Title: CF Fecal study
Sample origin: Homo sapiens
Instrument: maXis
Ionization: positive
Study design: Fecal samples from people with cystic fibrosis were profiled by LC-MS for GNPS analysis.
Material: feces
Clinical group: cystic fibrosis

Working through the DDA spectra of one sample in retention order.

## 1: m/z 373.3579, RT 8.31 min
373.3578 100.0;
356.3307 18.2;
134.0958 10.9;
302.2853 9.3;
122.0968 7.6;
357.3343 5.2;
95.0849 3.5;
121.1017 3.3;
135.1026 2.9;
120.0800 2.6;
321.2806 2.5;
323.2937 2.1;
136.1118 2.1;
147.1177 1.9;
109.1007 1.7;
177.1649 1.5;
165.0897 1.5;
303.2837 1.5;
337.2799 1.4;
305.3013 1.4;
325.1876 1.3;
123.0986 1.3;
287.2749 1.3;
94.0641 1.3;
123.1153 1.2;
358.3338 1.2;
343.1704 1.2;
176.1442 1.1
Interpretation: Composition C25H45N2+; not identified further.
Assigned peaks: 373.3578 precursor | 356.3307 C25H42N+ | 302.2853 C21H36N+ | 176.1442 C12H18N+ | 147.1177 C11H15+ | 136.1118 C9H14N+ | 134.0958 C9H12N+ | 122.0968 C8H12N+ | 121.1017 C9H13+ | 120.0800 C8H10N+ | 109.1007 C8H13+ | 95.0849 C7H11+

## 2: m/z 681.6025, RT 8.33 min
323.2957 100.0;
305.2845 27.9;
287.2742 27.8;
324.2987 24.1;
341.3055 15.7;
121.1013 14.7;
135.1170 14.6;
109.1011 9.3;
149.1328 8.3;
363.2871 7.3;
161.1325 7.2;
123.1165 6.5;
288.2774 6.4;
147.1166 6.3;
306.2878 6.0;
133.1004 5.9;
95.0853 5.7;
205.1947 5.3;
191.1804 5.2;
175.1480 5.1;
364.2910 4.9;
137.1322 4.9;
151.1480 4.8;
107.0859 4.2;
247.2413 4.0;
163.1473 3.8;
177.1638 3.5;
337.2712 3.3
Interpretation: Composition C42H81O6+; not identified further.
Assigned peaks: 341.3055 C21H41O3+ | 323.2957 C21H39O2+ | 305.2845 C21H37O+ | 287.2742 C21H35+ | 205.1947 C15H25+ | 175.1480 C13H19+ | 161.1325 C12H17+ | 151.1480 C11H19+ | 149.1328 C11H17+ | 147.1166 C11H15+ | 137.1322 C10H17+ | 135.1170 C10H15+ | 133.1004 C10H13+ | 123.1165 C9H15+ | 121.1013 C9H13+ | 109.1011 C8H13+ | 107.0859 C8H11+ | 95.0853 C7H11+

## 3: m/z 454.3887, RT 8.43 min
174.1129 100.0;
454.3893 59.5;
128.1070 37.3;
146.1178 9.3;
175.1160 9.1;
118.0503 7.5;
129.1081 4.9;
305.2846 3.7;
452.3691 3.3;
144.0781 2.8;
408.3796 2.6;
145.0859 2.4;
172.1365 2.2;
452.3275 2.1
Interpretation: Precursor ion composition C27H52NO4+; no structure assigned.
Assigned peaks: 454.3893 precursor | 174.1129 C8H16NO3+ | 146.1178 C7H16NO2+ | 128.1070 C7H14NO+ | 118.0503 C4H8NO3+

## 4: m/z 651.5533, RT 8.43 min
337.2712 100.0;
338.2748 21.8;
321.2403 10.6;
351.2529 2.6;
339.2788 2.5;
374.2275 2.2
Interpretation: Composition C38H76NaO6+; not identified further. Likely class: Fatty Acyls.
Assigned peaks: 337.2712 C19H38NaO3+ | 321.2403 C18H34NaO3+

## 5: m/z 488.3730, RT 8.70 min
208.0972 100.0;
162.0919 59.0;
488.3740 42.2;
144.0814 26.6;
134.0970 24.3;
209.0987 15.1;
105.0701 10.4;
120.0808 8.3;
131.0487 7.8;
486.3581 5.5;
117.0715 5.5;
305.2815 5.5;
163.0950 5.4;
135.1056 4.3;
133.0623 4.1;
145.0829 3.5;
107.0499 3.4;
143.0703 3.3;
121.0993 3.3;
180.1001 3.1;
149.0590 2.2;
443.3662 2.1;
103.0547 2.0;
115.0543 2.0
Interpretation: Ion formula probably C30H50NO4+.
Assigned peaks: 488.3740 precursor | 208.0972 C11H14NO3+ | 162.0919 C10H12NO+ | 144.0814 C10H10N+ | 134.0970 C9H12N+ | 131.0487 C9H7O+ | 120.0808 C8H10N+ | 105.0701 C8H9+

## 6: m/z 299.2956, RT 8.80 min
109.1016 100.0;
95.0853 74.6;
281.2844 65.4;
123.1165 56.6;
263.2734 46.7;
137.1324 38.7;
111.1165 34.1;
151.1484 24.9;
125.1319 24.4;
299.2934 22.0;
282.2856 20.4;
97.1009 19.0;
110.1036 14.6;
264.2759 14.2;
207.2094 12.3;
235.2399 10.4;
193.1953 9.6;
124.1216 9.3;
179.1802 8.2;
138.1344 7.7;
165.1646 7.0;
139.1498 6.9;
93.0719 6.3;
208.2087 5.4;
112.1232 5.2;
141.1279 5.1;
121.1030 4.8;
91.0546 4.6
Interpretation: Composition C19H39O2+; not identified further.
Assigned peaks: 299.2934 precursor | 281.2844 C19H37O+ | 263.2734 C19H35+ | 151.1484 C11H19+ | 141.1279 C9H17O+ | 137.1324 C10H17+ | 125.1319 C9H17+ | 123.1165 C9H15+ | 111.1165 C8H15+ | 109.1016 C8H13+ | 97.1009 C7H13+ | 95.0853 C7H11+

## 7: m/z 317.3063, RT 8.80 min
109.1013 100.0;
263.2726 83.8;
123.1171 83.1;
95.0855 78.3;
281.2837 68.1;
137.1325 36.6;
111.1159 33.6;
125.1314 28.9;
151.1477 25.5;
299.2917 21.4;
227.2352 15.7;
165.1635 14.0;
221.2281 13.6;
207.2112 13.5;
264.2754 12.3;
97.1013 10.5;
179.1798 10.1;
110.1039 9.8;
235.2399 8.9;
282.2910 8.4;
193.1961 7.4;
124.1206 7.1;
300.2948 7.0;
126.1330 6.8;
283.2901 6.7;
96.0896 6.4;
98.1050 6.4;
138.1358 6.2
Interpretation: Ion C19H41O3+, likely [M+H]+ of C19H40O3; structure open. Likely class: Fatty Acyls.
Assigned peaks: 281.2837 C19H37O+ | 263.2726 C19H35+ | 165.1635 C12H21+ | 151.1477 C11H19+ | 137.1325 C10H17+ | 123.1171 C9H15+ | 111.1159 C8H15+ | 109.1013 C8H13+ | 97.1013 C7H13+ | 95.0855 C7H11+

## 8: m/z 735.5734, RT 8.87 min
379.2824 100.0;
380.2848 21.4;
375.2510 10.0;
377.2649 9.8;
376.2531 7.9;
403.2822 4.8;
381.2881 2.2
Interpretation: Composition C42H80NaO8+; not identified further.
Assigned peaks: 377.2649 C21H38NaO4+

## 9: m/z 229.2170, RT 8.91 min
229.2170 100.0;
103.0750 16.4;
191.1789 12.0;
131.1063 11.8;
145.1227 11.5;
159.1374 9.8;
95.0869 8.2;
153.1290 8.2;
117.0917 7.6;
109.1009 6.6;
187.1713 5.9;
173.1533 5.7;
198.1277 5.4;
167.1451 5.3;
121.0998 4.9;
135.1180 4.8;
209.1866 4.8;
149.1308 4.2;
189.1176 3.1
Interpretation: Ion C14H29O2+, likely [M+H]+ of C14H28O2; structure open. Likely class: Fatty Acyls.
Assigned peaks: 229.2170 precursor | 173.1533 C10H21O2+ | 159.1374 C9H19O2+ | 145.1227 C8H17O2+ | 131.1063 C7H15O2+ | 117.0917 C6H13O2+ | 109.1009 C8H13+ | 103.0750 C5H11O2+

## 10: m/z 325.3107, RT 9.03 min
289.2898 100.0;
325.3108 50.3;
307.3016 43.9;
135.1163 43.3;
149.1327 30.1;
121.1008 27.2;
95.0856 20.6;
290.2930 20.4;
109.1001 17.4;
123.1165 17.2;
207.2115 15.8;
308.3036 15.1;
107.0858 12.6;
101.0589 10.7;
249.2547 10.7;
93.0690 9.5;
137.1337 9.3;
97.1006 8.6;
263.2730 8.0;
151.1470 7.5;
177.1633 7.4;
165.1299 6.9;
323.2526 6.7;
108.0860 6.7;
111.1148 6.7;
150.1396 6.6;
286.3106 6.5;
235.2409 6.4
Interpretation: Composition C21H41O2+; not identified further.
Assigned peaks: 325.3108 precursor | 289.2898 C21H37+ | 263.2730 C19H35+ | 235.2409 C17H31+ | 207.2115 C15H27+ | 177.1633 C13H21+ | 149.1327 C11H17+ | 135.1163 C10H15+ | 123.1165 C9H15+ | 121.1008 C9H13+ | 107.0858 C8H11+ | 101.0589 C5H9O2+ | 97.1006 C7H13+ | 95.0856 C7H11+ | 93.0690 C7H9+

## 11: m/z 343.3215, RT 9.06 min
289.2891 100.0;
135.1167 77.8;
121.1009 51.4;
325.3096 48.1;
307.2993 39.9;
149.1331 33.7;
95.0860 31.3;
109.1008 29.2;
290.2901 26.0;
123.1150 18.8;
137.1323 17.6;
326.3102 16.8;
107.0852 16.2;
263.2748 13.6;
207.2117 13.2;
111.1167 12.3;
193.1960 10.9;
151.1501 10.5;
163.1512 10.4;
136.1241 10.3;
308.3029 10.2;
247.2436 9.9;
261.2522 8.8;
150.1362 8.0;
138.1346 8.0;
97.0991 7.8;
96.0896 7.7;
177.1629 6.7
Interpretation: Ion C21H43O3+, likely [M+H]+ of C21H42O3; structure open. Likely class: Fatty Acyls.
Assigned peaks: 325.3096 C21H41O2+ | 307.2993 C21H39O+ | 289.2891 C21H37+ | 177.1629 C13H21+ | 149.1331 C11H17+ | 137.1323 C10H17+ | 135.1167 C10H15+ | 121.1009 C9H13+ | 111.1167 C8H15+ | 109.1008 C8H13+ | 107.0852 C8H11+ | 95.0860 C7H11+

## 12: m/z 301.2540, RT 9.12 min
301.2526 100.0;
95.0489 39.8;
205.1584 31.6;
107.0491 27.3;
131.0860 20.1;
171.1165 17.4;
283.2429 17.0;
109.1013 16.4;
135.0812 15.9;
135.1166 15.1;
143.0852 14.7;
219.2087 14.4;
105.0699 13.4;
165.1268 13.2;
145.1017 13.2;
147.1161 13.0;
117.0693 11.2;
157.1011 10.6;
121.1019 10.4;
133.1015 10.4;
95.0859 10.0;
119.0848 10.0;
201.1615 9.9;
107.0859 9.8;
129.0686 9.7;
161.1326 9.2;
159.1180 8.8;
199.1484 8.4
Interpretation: Composition C21H33O+; not identified further.
Assigned peaks: 301.2526 precursor | 283.2429 C21H31+ | 205.1584 C14H21O+ | 199.1484 C15H19+ | 171.1165 C13H15+ | 165.1268 C11H17O+ | 161.1326 C12H17+ | 157.1011 C12H13+ | 147.1161 C11H15+ | 145.1017 C11H13+ | 143.0852 C11H11+ | 135.1166 C10H15+ | 135.0812 C9H11O+ | 133.1015 C10H13+ | 131.0860 C10H11+ | 121.1019 C9H13+ | 119.0848 C9H11+ | 117.0693 C9H9+ | 109.1013 C8H13+ | 107.0859 C8H11+ | 107.0491 C7H7O+ | 105.0699 C8H9+ | 95.0859 C7H11+ | 95.0489 C6H7O+

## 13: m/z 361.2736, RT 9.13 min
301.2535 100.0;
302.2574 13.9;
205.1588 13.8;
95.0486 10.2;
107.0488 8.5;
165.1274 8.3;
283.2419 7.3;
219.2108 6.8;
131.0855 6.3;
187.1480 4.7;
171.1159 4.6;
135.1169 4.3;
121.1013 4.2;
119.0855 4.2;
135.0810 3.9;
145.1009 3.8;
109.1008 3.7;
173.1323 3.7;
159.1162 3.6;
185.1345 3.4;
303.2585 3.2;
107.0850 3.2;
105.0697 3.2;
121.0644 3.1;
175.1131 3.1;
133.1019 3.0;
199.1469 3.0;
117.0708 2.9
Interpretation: Composition C23H37O3+; not identified further.
Assigned peaks: 301.2535 C21H33O+ | 283.2419 C21H31+ | 219.2108 C16H27+ | 205.1588 C14H21O+ | 187.1480 C14H19+ | 171.1159 C13H15+ | 165.1274 C11H17O+ | 135.1169 C10H15+ | 131.0855 C10H11+ | 121.1013 C9H13+ | 119.0855 C9H11+ | 107.0488 C7H7O+ | 95.0486 C6H7O+

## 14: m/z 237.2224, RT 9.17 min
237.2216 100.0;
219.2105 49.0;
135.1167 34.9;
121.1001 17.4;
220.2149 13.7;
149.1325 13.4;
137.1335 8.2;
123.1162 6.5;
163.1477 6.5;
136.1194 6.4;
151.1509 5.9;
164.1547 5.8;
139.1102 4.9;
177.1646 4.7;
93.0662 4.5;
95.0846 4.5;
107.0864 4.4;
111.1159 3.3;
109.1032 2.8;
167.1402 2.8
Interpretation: Composition C16H29O+; not identified further. This ion alone may not settle the call.
Assigned peaks: 237.2216 precursor | 219.2105 C16H27+ | 177.1646 C13H21+ | 163.1477 C12H19+ | 149.1325 C11H17+ | 135.1167 C10H15+ | 123.1162 C9H15+ | 121.1001 C9H13+ | 111.1159 C8H15+ | 107.0864 C8H11+ | 95.0846 C7H11+

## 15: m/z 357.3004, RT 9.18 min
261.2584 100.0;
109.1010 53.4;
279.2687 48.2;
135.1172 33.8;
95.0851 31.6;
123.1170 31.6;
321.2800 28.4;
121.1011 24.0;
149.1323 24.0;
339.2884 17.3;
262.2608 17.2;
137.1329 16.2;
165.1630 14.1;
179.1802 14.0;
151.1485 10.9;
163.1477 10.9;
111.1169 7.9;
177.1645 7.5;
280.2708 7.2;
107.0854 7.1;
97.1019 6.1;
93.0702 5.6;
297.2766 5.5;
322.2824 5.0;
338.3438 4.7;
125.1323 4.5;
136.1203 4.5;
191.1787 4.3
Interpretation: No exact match. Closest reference: Avocadene 1-acetate, C=CCCCCCCCCCCCC(O)CC(O)COC(C)=O ([M+H]+ 329.2686), shifted by +28.0313 (+C2H4). That gives C21H40O4 ([M+H]+). Most simply C2H4 more (chain two carbons longer, or two methyls), position undetermined. The formula is firmer than the structure.
Assigned peaks: 339.2884 C21H39O3+ | 321.2800 C21H37O2+ | 279.2687 C19H35O+ | 261.2584 C19H33+ | 191.1787 C14H23+ | 179.1802 C13H23+ | 177.1645 C13H21+ | 165.1630 C12H21+ | 163.1477 C12H19+ | 151.1485 C11H19+ | 149.1323 C11H17+ | 137.1329 C10H17+ | 135.1172 C10H15+ | 125.1323 C9H17+ | 123.1170 C9H15+ | 121.1011 C9H13+ | 111.1169 C8H15+ | 109.1010 C8H13+ | 107.0854 C8H11+ | 97.1019 C7H13+ | 95.0851 C7H11+ | 93.0702 C7H9+

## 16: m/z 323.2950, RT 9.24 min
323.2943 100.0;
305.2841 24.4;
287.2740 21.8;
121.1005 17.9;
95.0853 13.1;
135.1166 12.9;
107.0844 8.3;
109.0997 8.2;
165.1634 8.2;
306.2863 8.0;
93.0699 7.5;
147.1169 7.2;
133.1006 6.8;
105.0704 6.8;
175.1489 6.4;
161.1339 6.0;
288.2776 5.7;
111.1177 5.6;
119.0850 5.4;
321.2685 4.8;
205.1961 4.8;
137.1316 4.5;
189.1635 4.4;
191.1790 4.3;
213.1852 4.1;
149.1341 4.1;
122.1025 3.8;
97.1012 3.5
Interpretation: Composition C21H39O2+; not identified further.
Assigned peaks: 323.2943 precursor | 305.2841 C21H37O+ | 287.2740 C21H35+ | 213.1852 C13H25O2+ | 191.1790 C14H23+ | 175.1489 C13H19+ | 165.1634 C12H21+ | 147.1169 C11H15+ | 137.1316 C10H17+ | 135.1166 C10H15+ | 133.1006 C10H13+ | 121.1005 C9H13+ | 119.0850 C9H11+ | 111.1177 C8H15+ | 105.0704 C8H9+ | 97.1012 C7H13+ | 95.0853 C7H11+ | 93.0699 C7H9+

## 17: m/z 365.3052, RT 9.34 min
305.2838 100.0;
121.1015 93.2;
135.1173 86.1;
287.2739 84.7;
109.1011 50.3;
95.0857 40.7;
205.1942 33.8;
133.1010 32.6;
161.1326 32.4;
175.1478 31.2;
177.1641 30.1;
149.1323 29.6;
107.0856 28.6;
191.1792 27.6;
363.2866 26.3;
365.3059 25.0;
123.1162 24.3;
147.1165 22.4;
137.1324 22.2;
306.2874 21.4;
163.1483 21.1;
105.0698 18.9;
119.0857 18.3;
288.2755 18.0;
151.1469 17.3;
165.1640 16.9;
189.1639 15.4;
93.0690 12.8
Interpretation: Composition C23H41O3+; not identified further.
Assigned peaks: 365.3059 precursor | 305.2838 C21H37O+ | 287.2739 C21H35+ | 205.1942 C15H25+ | 191.1792 C14H23+ | 189.1639 C14H21+ | 177.1641 C13H21+ | 175.1478 C13H19+ | 165.1640 C12H21+ | 163.1483 C12H19+ | 161.1326 C12H17+ | 149.1323 C11H17+ | 147.1165 C11H15+ | 137.1324 C10H17+ | 135.1173 C10H15+ | 133.1010 C10H13+ | 123.1162 C9H15+ | 121.1015 C9H13+ | 119.0857 C9H11+ | 109.1011 C8H13+ | 107.0856 C8H11+ | 105.0698 C8H9+ | 95.0857 C7H11+ | 93.0690 C7H9+

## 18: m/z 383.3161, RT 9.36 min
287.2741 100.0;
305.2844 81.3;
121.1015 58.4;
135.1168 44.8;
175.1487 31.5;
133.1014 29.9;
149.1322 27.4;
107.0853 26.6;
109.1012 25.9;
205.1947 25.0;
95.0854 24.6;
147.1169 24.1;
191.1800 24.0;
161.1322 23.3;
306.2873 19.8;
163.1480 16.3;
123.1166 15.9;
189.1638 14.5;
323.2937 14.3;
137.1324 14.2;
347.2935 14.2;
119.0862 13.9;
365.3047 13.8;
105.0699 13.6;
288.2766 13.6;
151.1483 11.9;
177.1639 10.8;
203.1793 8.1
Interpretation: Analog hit: Avocadene 2-acetate | C=CCCCCCCCCCCCC(O)CC(CO)OC(C)=O | [M+H]+ | delta +54.0470 | +C4H6. That gives C23H42O4 ([M+H]+). The link is tentative.
Assigned peaks: 323.2937 C21H39O2+ | 305.2844 C21H37O+ | 287.2741 C21H35+ | 205.1947 C15H25+ | 203.1793 C15H23+ | 191.1800 C14H23+ | 189.1638 C14H21+ | 177.1639 C13H21+ | 175.1487 C13H19+ | 163.1480 C12H19+ | 161.1322 C12H17+ | 151.1483 C11H19+ | 149.1322 C11H17+ | 147.1169 C11H15+ | 137.1324 C10H17+ | 135.1168 C10H15+ | 133.1014 C10H13+ | 123.1166 C9H15+ | 121.1015 C9H13+ | 109.1012 C8H13+ | 107.0853 C8H11+ | 105.0699 C8H9+ | 95.0854 C7H11+

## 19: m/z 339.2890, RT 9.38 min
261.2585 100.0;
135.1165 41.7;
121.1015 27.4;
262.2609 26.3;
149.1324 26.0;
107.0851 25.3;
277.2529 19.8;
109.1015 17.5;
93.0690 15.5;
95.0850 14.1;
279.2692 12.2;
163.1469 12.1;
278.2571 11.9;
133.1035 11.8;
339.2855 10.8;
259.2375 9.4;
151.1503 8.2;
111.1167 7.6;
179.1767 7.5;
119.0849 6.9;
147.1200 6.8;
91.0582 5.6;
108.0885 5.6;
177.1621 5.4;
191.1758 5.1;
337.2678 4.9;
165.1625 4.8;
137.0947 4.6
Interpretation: Composition C21H39O3+; not identified further.
Assigned peaks: 339.2855 precursor | 279.2692 C19H35O+ | 277.2529 C19H33O+ | 261.2585 C19H33+ | 149.1324 C11H17+ | 135.1165 C10H15+ | 121.1015 C9H13+ | 119.0849 C9H11+ | 111.1167 C8H15+ | 109.1015 C8H13+ | 107.0851 C8H11+ | 95.0850 C7H11+ | 93.0690 C7H9+

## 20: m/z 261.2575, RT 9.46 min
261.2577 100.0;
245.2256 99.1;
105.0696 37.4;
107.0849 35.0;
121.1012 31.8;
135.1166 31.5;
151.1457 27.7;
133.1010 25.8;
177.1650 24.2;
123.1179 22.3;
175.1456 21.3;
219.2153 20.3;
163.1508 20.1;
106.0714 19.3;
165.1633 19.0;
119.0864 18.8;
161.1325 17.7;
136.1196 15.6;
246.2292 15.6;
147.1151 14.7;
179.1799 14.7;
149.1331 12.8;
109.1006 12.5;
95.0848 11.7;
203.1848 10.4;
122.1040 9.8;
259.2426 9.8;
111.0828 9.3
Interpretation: Composition C19H33+; not identified further.
Assigned peaks: 261.2577 precursor | 245.2256 C18H29+ | 179.1799 C13H23+ | 165.1633 C12H21+ | 161.1325 C12H17+ | 149.1331 C11H17+ | 135.1166 C10H15+ | 133.1010 C10H13+ | 121.1012 C9H13+ | 119.0864 C9H11+ | 109.1006 C8H13+ | 107.0849 C8H11+ | 105.0696 C8H9+ | 95.0848 C7H11+

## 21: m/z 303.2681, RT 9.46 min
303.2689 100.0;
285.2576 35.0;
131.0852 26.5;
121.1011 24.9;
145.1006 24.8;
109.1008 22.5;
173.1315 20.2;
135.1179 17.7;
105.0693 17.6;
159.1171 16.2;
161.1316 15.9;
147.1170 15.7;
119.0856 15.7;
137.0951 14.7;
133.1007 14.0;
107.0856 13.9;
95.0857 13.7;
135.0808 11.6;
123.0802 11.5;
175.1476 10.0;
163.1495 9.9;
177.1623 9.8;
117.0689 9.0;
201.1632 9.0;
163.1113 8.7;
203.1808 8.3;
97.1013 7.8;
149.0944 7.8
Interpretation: Composition C21H35O+; not identified further.
Assigned peaks: 303.2689 precursor | 285.2576 C21H33+ | 201.1632 C15H21+ | 175.1476 C13H19+ | 173.1315 C13H17+ | 163.1113 C11H15O+ | 161.1316 C12H17+ | 159.1171 C12H15+ | 147.1170 C11H15+ | 145.1006 C11H13+ | 137.0951 C9H13O+ | 135.0808 C9H11O+ | 133.1007 C10H13+ | 131.0852 C10H11+ | 123.0802 C8H11O+ | 121.1011 C9H13+ | 119.0856 C9H11+ | 117.0689 C9H9+ | 109.1008 C8H13+ | 107.0856 C8H11+ | 105.0693 C8H9+ | 97.1013 C7H13+ | 95.0857 C7H11+

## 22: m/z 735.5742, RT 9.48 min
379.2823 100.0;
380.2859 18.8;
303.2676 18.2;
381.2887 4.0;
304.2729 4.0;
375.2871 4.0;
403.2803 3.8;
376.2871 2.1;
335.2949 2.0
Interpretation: Composition C42H80NaO8+; not identified further. Likely class: Glycerolipids.
Assigned peaks: 303.2676 C21H35O+
